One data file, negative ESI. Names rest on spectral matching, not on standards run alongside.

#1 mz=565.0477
(565.048, 999) [C15H23N2O17P2- precursor] | (78.958, 684) | (323.029, 412) [C9H12N2O9P-] | (96.968, 134) | (241.012, 65) |
(211.132, 53) | (211.001, 49) | (384.984, 44) [C9H11N2O11P2-] | (158.924, 41) | (272.957, 35) |
(320.978, 29) [C8H6N2O10P-] | (280.023, 28) [C8H11NO8P-] | (111.019, 23)
Which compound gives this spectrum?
Putatively Uridine diphosphate glucose (C15H24N2O17P2, [M-H]-): O=c1ccn(C2OC(COP(=O)(O)OP(=O)(O)OC3OC(CO)C(O)C(O)C3O)C(O)C2O)c(=O)[nH]1 A positional isomer or stereoisomer could give the same spectrum. Belongs to Nucleosides, nucleotides, and analogues > Pyrimidine nucleotides. RT = 13.4 min

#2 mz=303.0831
(128.034, 999) | (285.073, 697) [C11H13N2O7-] | (96.008, 591) | (182.045, 225) | (146.045, 206) |
(58.029, 130) | (155.045, 129) | (226.035, 99) [C9H8NO6-] | (212.213, 72) | (102.055, 63) |
(303.082, 43) [C11H15N2O8- precursor] | (212.239, 41) | (84.044, 25)
What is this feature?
C11H16N2O8, seen as [M-H]-. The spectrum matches spaglumic acid, CC(=O)NC(CC(=O)O)C(=O)NC(CCC(=O)O)C(=O)O (MSI level 2). Stereochemistry is not determined. Compound class: Organic acids and derivatives / Carboxylic acids and derivatives. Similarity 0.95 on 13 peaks. RT = 13.7 min

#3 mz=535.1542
(267.073, 999) | (135.030, 330) [C4H7O5-] | (211.267, 95) | (92.024, 74) | (108.019, 48) |
(211.242, 27) | (126.030, 26)
Annotation?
The ion is C20H23N8O10-. Likely class: Purine nucleosides. Confidence 0.98. RT = 7.6 min

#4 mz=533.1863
(134.046, 999) [C4H8NO4-] | (266.089, 246) | (211.259, 177) | (107.035, 100) [C3H7O4-] | (533.186, 36) [C20H25N10O8- precursor] |
(92.024, 23)
Which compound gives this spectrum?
The ion is C20H25N10O8-. Another ion of the same compound would help confirm this. Confidence 0.96. RT = 5.8 min

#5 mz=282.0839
(150.041, 999) [C4H8NO5-] | (282.084, 713) [C10H12N5O5- precursor] | (133.014, 230) [C4H5O5-] | (108.019, 119) | (213.845, 70) |
(126.030, 50) | (107.035, 34) [C3H7O4-] | (66.009, 29)
Identity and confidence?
Guanosine, C10H13N5O5, [M-H]-, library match (level 2). SMILES C1(O)C(CO)OC(n2cnc3c(O)nc(=N)[nH]c32)C1O. Belongs to Purine nucleosides. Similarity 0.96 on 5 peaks. RT = 8.8 min

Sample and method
Organism or sample type: Mus musculus
Mass spectrometer: Thermo Q Exactive HF hybrid Orbitrap
Sample: method: HILIC; SeQuant ZIC-pHILIC (150 x 2.1mm, 5um); extract: 80% methanol; treatment: streptozotocin 50 mg/kg/day i.p. P1-P9; health: hyperglycemia-associated retinopathy (phase I ROP model); material: Retina; time: postnatal day 10; strain: C57BL/6J
Study: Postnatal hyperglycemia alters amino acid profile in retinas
